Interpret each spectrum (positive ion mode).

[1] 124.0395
(124.0395,100.00) C6H6NO2+ precursor; (112.0396,50.49); (96.0449,8.83) C5H6NO+; (118.9633,3.48); (68.0501,2.72) C4H6N+; (82.0374,1.63); (83.0607,1.61); (68.0582,1.55); (95.0495,1.42); (56.0503,1.37); (82.9421,1.20); (79.0543,1.13); (107.0350,1.11)
Annotation: Ion formula C6H6NO2+; adduct and structure open. Retention 42 s.
Chance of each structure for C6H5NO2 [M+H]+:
- 10% 5-hydroxypyridine-2-carbaldehyde, O=Cc1ccc(O)cn1
- 4% 3-hydroxypyridine-2-carbaldehyde, O=Cc1ncccc1O
- 4% 4-oxo-1H-pyridine-2-carbaldehyde, O=Cc1cc(=O)cc[nH]1
- 4% [1,3]dioxolo[4,5-b]pyridine, c1cnc2c(c1)OCO2
- 78% not listed

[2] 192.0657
(192.0654,100.00) C10H10NO3+ precursor; (164.0702,15.67) C9H10NO2+; (146.0599,13.62) C9H8NO+; (174.0548,12.71) C10H8NO2+; (148.0753,12.34) C9H10NO+; (147.0681,7.72) C9H9NO+•; (174.0909,6.90); (118.0644,6.05); (164.1068,4.71); (146.0965,4.47); (101.9614,4.23); (74.0199,3.99)
Annotation: Likely formula C10H9NO3 ([M+H]+, ion C10H10NO3+). Retention 35 s.
Chance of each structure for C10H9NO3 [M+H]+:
- 12% 2-(2H-pyrano[3,2-b]pyridin-4-yl)acetic acid, O=C(O)CC1=CCOc2cccnc21
- 3% O=C1C=C(C(=O)O)C23CC2CN=C3C1
- 85% not listed

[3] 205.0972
(120.0810,100.00) C8H10N+; (108.0447,33.84) C6H6NO+; (205.0974,23.60) C11H13N2O2+ precursor; (132.0809,17.33) C9H10N+; (177.1028,16.11) C10H13N2O+; (177.0666,11.11) C9H9N2O2+; (131.0496,10.63) C9H7O+; (98.0238,9.55) C4H4NO2+; (106.0657,8.48) C7H8N+; (114.0429,8.27); (91.0546,8.19) C7H7+; (134.0601,7.16) C8H8NO+; (188.0709,5.72) C11H10NO2+; (82.0657,5.44) C5H8N+; (160.0760,5.41) C10H10NO+; (135.0555,4.59) C7H7N2O+; (146.0602,4.50) C9H8NO+; (192.9639,4.32); (148.0755,3.47); (103.0547,3.08); (80.0502,2.96); (82.0296,2.33)
Annotation: Likely formula C11H12N2O2 ([M+H]+, ion C11H13N2O2+). Class: Carboxylic acids and derivatives. Retention 36 s.
Chance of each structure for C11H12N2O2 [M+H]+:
- 42% O=C1CNC(=O)C(Cc2ccccc2)N1
- 58% not listed

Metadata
Organisms in the study include: Botrytis cinerea, Bacillus subtilis
Mass spectrometer: Q Exactive HF
Sample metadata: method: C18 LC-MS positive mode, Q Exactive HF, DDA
Title: Botrytis-Bacillus - Interaction
